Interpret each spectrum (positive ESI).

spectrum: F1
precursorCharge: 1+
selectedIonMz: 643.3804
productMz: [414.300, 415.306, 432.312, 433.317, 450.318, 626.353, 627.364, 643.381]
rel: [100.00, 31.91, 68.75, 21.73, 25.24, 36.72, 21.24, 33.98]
ann: ["C26H40NO3+", null, "C26H42NO4+", null, "C26H44NO5+", "C32H52NO11+ (loss of NH3)", null, "C32H55N2O11+ precursor"]
C32H55N2O11+; most likely C32H51NO11 as [M+NH4]+. No structure assigned. Confidence 0.94. Retention 6.5 min. CE 20.
Chance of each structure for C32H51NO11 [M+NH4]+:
  Glycochenodeoxycholic acid 3-glucuronide, CC(CCC(=O)NCC(=O)O)C1CCC2C3C(O)CC4CC(OC5OC(C(=O)O)C(O)C(O)C5O)CCC4(C)C3CCC12C 50%
  CC(CCC(=O)NCC(=O)O)C1CCC2C3CCC4CC(OC5OC(C(=O)O)C(O)C(O)C5O)CCC4(C)C3CC(O)C12C (in silico) 3%
  not listed 47%

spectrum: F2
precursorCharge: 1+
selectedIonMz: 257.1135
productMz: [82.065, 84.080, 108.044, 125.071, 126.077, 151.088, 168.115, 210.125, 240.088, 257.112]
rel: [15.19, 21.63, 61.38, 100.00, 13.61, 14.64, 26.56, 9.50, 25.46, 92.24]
ann: ["C5H8N+", "C5H10N+", "C6H6NO+", "C6H9N2O+", null, "C8H11N2O+", null, null, "C11H14NO5+ (loss of NH3)", "C11H17N2O5+ precursor"]
C11H17N2O5+; most likely C11H16N2O5 as [M+H]+. No structure assigned. Confidence 0.95. Retention 6.6 min. CE 20.
Chance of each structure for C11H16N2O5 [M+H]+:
  1-(beta-Ribofuranosyl)-1,4-dihydronicotinamide, NC(=O)C1=CN(C2OC(CO)C(O)C2O)C=CC1 47%
  O=C(NC1OC(CO)C(O)C1O)C1C=CC=NC1 3%
  not listed 50%

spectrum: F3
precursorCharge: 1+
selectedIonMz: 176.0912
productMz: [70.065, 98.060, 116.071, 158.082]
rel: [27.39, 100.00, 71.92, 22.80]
ann: ["C4H8N+", "C5H8NO+ (loss of C2H6O3)", "C5H10NO2+ (loss of C2H4O2)", "C7H12NO3+ (loss of H2O)"]
C7H14NO4+; most likely C7H13NO4 as [M+H]+. No structure assigned. Confidence 0.91. Retention 6.6 min. CE 20.

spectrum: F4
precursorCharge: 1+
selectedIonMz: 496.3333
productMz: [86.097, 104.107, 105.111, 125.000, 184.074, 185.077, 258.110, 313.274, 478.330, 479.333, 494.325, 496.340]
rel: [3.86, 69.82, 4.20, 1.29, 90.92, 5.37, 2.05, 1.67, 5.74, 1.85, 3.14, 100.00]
ann: ["C5H12N+", "C5H14NO+", null, null, "C5H15NO4P+", null, null, null, "C24H49NO6P+ (loss of H2O)", null, null, "C24H51NO7P+ precursor"]
Composition C24H51NO7P+; not identified further. Confidence 1.00. Retention 6.7 min. CE 20.

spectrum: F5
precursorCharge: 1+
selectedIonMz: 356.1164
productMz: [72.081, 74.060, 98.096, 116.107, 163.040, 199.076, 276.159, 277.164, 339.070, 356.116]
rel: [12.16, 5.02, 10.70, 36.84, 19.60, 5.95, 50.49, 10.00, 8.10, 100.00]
ann: ["C4H10N+", "C3H8NO+", "C6H12N+", "C6H14NO+", null, "C13H11O2+", "C16H22NO3+ (loss of SO3)", null, null, "C16H22NO6S+ precursor"]
[M+H]+ of C16H21NO6S. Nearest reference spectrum 4-Hydroxypropanolol-sulfate, N(CC(O)COc1ccc(OS(=O)(=O)O)c2ccccc12)C(C)C; the fit is partial, so an isomer is as likely. Retention 6.8 min. CE 20.

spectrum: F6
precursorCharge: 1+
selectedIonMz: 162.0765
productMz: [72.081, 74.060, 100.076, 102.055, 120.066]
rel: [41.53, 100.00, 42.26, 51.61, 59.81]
ann: ["C4H10N+ (loss of C2H2O4)", "C3H8NO+ (loss of C3H4O3)", "C5H10NO+ (loss of CH2O3)", "C4H8NO2+ (loss of C2H4O2)", "C4H10NO3+ (loss of C2H2O)"]
C6H12NO4+; most likely C6H11NO4 as [M+H]+. No structure assigned. Confidence 0.98. Retention 6.8 min. CE 20.

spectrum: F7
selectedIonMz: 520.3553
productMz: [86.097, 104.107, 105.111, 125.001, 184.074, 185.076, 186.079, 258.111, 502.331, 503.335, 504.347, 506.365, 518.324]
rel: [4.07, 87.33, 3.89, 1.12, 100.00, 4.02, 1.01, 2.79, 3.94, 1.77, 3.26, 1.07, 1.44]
No confident match or formula. Retention 6.8 min. CE 20.

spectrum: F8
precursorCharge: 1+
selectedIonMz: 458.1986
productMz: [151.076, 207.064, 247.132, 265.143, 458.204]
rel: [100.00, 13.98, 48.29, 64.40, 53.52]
ann: ["C9H11O2+", "C11H11O4+", "C15H19O3+", "C15H21O4+", "C21H32NO10+ precursor"]
C21H32NO10+; most likely C21H28O10 as [M+NH4]+. No structure assigned. Confidence 0.96. Retention 7.2 min. CE 20.
Chance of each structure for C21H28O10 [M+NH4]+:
  gamma-CEHC glucuronide, Cc1c(OC2OC(C(=O)O)C(O)C(O)C2O)cc2c(c1C)OC(C)(CCC(=O)O)CC2 45%
  not listed 55%

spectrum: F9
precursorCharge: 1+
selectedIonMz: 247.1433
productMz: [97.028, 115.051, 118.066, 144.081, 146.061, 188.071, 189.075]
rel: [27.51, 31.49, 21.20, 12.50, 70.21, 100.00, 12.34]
ann: ["C5H5O2+", "C4H7N2O2+", "C8H8N+", "C10H10N+", "C9H8NO+", "C11H10NO2+ (loss of C3H9N)", null]
Composition C14H19N2O2+; not identified further. Confidence 1.00. Retention 7.2 min. CE 20.

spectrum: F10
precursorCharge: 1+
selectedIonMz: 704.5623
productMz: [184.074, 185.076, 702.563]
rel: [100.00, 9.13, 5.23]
C39H79NO7P+; most likely C39H78NO7P as [M+H]+. No structure assigned. Confidence 0.97. Retention 7.3 min. CE 20.

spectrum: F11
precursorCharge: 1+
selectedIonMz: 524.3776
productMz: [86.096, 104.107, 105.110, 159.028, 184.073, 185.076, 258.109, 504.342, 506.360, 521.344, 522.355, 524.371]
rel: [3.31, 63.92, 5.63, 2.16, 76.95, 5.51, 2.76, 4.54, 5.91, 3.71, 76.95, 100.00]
ann: ["C5H12N+", "C5H14NO+", null, null, "C5H15NO4P+", null, null, null, "C26H53NO6P+ (loss of H2O)", null, null, "C26H55NO7P+ precursor"]
Composition C26H55NO7P+; not identified further. Likely class: Glycerophospholipids. Confidence 1.00. Retention 7.3 min. CE 20.

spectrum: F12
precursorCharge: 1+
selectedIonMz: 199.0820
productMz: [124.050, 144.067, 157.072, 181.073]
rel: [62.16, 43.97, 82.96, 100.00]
ann: ["C5H6N3O+ (loss of C2H5NO2)", "C6H10NO3+ (loss of CHN3)", "C5H9N4O2+ (loss of C2H2O)", "C7H9N4O2+ (loss of H2O)"]
C7H11N4O3+; most likely C7H10N4O3 as [M+H]+. No structure assigned. Confidence 0.97. Retention 7.3 min. CE 20.
Chance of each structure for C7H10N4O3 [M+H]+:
  5-Acetylamino-6-amino-3-methyluracil, CC(=O)Nc1c(N)[nH]c(=O)n(C)c1=O 30%
  6-amino-5[N-methylformylamino]-1-methyluracil, CC(=O)Nc1c(O)nc(=O)n(C)c1N 5%
  2-hydroxy-1,7-dimethyl-3,9-dihydro-2H-purine-6,8-dione, CN1C(=O)c2c([nH]c(=O)n2C)NC1O 4%
  not listed 61%

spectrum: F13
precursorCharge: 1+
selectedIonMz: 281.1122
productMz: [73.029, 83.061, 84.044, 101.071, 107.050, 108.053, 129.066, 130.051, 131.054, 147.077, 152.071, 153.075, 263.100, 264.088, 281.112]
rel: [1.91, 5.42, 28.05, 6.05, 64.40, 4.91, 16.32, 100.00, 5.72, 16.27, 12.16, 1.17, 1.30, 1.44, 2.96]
ann: [null, "C4H7N2+", "C4H6NO+", "C4H9N2O+", "C7H7O+", null, "C5H9N2O2+", "C5H8NO3+", null, "C5H11N2O3+", "C8H10NO2+", null, "C13H15N2O4+ (loss of H2O)", "C13H14NO5+ (loss of NH3)", "C13H17N2O5+ precursor"]
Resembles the [M+H]+ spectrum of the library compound (NC(=O)CCC(NC(=O)CCc1ccccc1)C(=O)O, m/z 279.1339); the precursor differs by +O -CH2. 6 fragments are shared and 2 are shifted. That gives C13H16N2O5 ([M+H]+). Retention 7.3 min. CE 20.

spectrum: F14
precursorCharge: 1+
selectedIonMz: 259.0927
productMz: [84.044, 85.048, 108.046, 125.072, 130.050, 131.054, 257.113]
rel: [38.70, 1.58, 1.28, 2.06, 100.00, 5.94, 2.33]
ann: ["C4H6NO+", null, null, null, "C5H8NO3+", null, null]
Composition C10H15N2O6+; not identified further. Likely class: Carboxylic acids and derivatives. Confidence 1.00. Retention 7.7 min. CE 20.

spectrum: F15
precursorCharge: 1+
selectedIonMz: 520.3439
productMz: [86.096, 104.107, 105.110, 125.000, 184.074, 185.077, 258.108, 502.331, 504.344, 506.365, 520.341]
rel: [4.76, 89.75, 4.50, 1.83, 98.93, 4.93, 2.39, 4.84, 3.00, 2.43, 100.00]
ann: ["C5H12N+", "C5H14NO+", null, null, "C5H15NO4P+", null, null, "C26H49NO6P+ (loss of H2O)", null, null, "C26H51NO7P+ precursor"]
C26H50NO7P, seen as [M+H]+: LPC 18:2. Retention 7.7 min. CE 20.

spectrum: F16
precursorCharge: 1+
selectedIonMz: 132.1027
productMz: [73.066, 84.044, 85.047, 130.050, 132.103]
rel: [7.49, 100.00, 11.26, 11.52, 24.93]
ann: ["C4H9O+ (loss of C2H5NO)", "C4H6NO+ (loss of C2H8O)", null, null, "C6H14NO2+ precursor"]
Composition C6H14NO2+; not identified further. Confidence 0.93. Retention 7.8 min. CE 20.
Chance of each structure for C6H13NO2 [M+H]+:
  Leucine, CC(C)CC(N)C(=O)O 13%
  Aminocaproic acid, NCCCCCC(=O)O 6%
  Isoleucine, CCC(C)C(N)C(=O)O 5%
  not listed 76%

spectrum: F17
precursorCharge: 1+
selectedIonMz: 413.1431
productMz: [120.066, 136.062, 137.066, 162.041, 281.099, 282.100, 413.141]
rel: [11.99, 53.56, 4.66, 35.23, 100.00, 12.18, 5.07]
ann: ["C4H10NO3+", null, null, null, null, null, "C15H21N6O8+ precursor"]
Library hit: N6-Threonylcarbamoyladenosine; C15H20N6O8; [M+H]+; CC(O)C(NC(=O)Nc1ncnc2c1ncn2C1OC(CO)C(O)C1O)C(=O)O. Retention 7.9 min. CE 20.

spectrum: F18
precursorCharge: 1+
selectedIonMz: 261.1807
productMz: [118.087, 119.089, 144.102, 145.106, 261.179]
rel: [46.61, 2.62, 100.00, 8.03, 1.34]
ann: ["C5H12NO2+", null, "C7H14NO2+", null, "C12H25N2O4+ precursor"]
Composition C12H25N2O4+; not identified further. Confidence 0.95. Retention 8.0 min. CE 20.

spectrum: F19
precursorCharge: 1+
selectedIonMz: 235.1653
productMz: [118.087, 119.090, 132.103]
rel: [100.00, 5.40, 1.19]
ann: ["C5H12NO2+", null, null]
Composition C10H23N2O4+; not identified further. Confidence 0.97. Retention 8.2 min. CE 20.

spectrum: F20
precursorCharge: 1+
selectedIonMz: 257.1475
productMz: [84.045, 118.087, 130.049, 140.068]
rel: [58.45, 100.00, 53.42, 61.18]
ann: ["C4H6NO+", "C5H12NO2+", null, "C5H11NNaO2+"]
Composition C10H22N2NaO4+; not identified further. Another ion of the same compound would help confirm this. Confidence 0.95. Retention 8.3 min. CE 20.

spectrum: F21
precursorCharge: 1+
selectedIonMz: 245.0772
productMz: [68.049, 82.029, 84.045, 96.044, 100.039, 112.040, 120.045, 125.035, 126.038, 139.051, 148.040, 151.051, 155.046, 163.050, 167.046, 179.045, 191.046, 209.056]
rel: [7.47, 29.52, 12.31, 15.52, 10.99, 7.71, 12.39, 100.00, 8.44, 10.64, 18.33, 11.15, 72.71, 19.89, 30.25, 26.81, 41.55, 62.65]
ann: [null, "C4H4NO+", "C4H6NO+", "C5H6NO+", "C4H6NO2+", "C5H6NO2+", "C7H6NO+", "C5H5N2O2+", null, "C6H7N2O2+", "C8H6NO2+ (loss of CH7NO4)", "C7H7N2O2+ (loss of C2H6O4)", "C6H7N2O3+ (loss of C3H6O3)", "C8H7N2O2+ (loss of CH6O4)", "C7H7N2O3+ (loss of C2H6O3)", "C8H7N2O3+ (loss of CH6O3)", "C9H7N2O3+ (loss of 3 H2O)", "C9H9N2O4+ (loss of 2 H2O)"]
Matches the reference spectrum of Pseudouridine. Formula C9H12N2O6, ion [M+H]+, structure OCC1OC(c2cnc(O)nc2O)C(O)C1O. Retention 8.3 min. CE 20.

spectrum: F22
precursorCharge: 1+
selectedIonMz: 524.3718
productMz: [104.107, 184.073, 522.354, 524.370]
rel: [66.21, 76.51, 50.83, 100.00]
ann: ["C5H14NO+", "C5H15NO4P+", null, "C26H55NO7P+ precursor"]
Composition C26H55NO7P+; not identified further. Confidence 1.00. Retention 8.4 min. CE 20.

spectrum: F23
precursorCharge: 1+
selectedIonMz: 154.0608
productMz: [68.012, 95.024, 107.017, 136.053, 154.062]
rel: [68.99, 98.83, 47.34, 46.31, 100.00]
ann: ["C3H2NO+ (loss of C3H6N2O)", "C4H3N2O+ (loss of C2H5NO)", null, null, "C6H8N3O2+ precursor"]
C6H8N3O2+; most likely C6H7N3O2 as [M+H]+. No structure assigned. Confidence 0.98. Retention 8.5 min. CE 20.
Chance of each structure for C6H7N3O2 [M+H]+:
  4-amino-2-methylpyrimidine-5-carboxylic acid, Cc1ncc(C(=O)O)c(N)n1 44%
  not listed 56%

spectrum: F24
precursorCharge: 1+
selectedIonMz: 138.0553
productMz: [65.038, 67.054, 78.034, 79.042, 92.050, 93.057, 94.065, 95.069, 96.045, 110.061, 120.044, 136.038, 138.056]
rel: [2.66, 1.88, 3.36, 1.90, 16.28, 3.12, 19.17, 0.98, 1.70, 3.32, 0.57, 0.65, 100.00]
ann: ["C5H5+ (loss of C2H3NO2)", "C5H7+ (loss of C2HNO2)", "C5H4N+ (loss of C2H4O2)", null, "C6H6N+ (loss of CH2O2)", null, "C6H8N+ (loss of CO2)", null, "C5H6NO+ (loss of C2H2O)", "C6H8NO+ (loss of CO)", null, null, "C7H8NO2+ precursor"]
Composition C7H8NO2+; not identified further. Confidence 1.00. Retention 8.6 min. CE 20.

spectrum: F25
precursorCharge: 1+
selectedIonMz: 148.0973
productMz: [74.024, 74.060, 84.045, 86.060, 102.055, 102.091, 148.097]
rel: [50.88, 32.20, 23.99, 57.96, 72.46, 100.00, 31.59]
ann: ["C2H4NO2+ (loss of C4H10O)", "C3H8NO+ (loss of C3H6O2)", "C4H6NO+ (loss of C2H8O2)", "C4H8NO+ (loss of C2H6O2)", "C4H8NO2+ (loss of C2H6O)", "C5H12NO+ (loss of CH2O2)", "C6H14NO3+ precursor"]
Composition C6H14NO3+; not identified further. Confidence 1.00. Retention 8.6 min. CE 20.

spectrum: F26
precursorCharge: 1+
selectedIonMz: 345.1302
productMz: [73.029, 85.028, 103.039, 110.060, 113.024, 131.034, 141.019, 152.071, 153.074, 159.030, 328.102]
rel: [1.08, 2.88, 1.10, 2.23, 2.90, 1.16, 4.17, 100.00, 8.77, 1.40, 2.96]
ann: [null, null, null, null, null, null, "C6H5O4+", "C8H10NO2+", null, null, null]
Acetaminophen glucuronide, CC(=O)Nc1ccc(OC2OC(C(=O)O)C(O)C(O)C2O)cc1 or a close isomer (C14H17NO8, [M+NH4]+). Confidence 0.96. Retention 8.7 min. CE 20.
Chance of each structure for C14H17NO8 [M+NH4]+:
  Acetaminophen glucuronide, CC(=O)Nc1ccc(OC2OC(C(=O)O)C(O)C(O)C2O)cc1 96%
  not listed 4%

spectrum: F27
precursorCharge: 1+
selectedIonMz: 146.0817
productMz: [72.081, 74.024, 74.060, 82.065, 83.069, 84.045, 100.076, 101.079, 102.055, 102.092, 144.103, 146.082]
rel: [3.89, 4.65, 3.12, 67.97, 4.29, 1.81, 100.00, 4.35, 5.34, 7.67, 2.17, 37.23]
ann: [null, "C2H4NO2+ (loss of C4H8O)", "C3H8NO+ (loss of C3H4O2)", "C5H8N+ (loss of CH2O2 + H2O)", null, "C4H6NO+ (loss of C2H6O2)", "C5H10NO+ (loss of CH2O2)", null, "C4H8NO2+ (loss of C2H4O)", null, null, "C6H12NO3+ precursor"]
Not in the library, but it fragments like Homoserine (NC(CCO)C(=O)O) offset by +26.0157 = +C2H2. 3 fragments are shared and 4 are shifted. That gives C6H11NO3 ([M+H]+). Likely change: C2H2 more (two carbons and a double bond). Retention 8.7 min. CE 20.

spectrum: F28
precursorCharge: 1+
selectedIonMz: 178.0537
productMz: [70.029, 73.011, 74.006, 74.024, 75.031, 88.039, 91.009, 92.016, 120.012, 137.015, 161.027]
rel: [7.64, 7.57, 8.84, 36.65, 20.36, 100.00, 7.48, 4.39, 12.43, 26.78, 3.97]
ann: ["C3H4NO+", "C3H5S+", "C2H4NS+", "C2H4NO2+", null, "C3H6NO2+ (loss of C3H6OS)", null, "C2H6NOS+ (loss of C4H6O2)", "C3H6NO2S+ (loss of C3H6O)", null, "C6H9O3S+ (loss of NH3)"]
2-amino-3-prop-2-enylsulfinylpropanoic acid, C6H11NO3S, [M+H]+, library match (level 2). SMILES C=CCS(=O)CC(N)C(=O)O. Retention 8.8 min. CE 20.

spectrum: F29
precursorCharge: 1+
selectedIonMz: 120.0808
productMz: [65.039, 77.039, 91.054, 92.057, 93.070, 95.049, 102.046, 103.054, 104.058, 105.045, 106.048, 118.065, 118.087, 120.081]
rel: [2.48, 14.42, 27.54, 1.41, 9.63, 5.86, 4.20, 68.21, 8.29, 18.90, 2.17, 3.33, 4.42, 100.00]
ann: [null, "C6H5+ (loss of C2H5N)", "C7H7+ (loss of CH3N)", null, "C7H9+ (loss of HCN)", null, null, "C8H7+ (loss of NH3)", null, null, null, null, null, "C8H10N+ precursor"]
Composition C8H10N+; not identified further. Possibly formed in the source. Confidence 1.00. Retention 8.9 min. CE 20.

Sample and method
Source: Homo sapiens
Instrument: Bruker Impact II QqTOF
Study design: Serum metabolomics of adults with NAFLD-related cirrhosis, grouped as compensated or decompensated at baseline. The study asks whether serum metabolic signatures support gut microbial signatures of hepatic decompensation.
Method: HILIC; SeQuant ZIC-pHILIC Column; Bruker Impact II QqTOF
Material: serum
Clinical group: decompensated NAFLD-related cirrhosis
This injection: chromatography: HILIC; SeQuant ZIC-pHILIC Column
Study: Cirrhosis-related metabolomics study
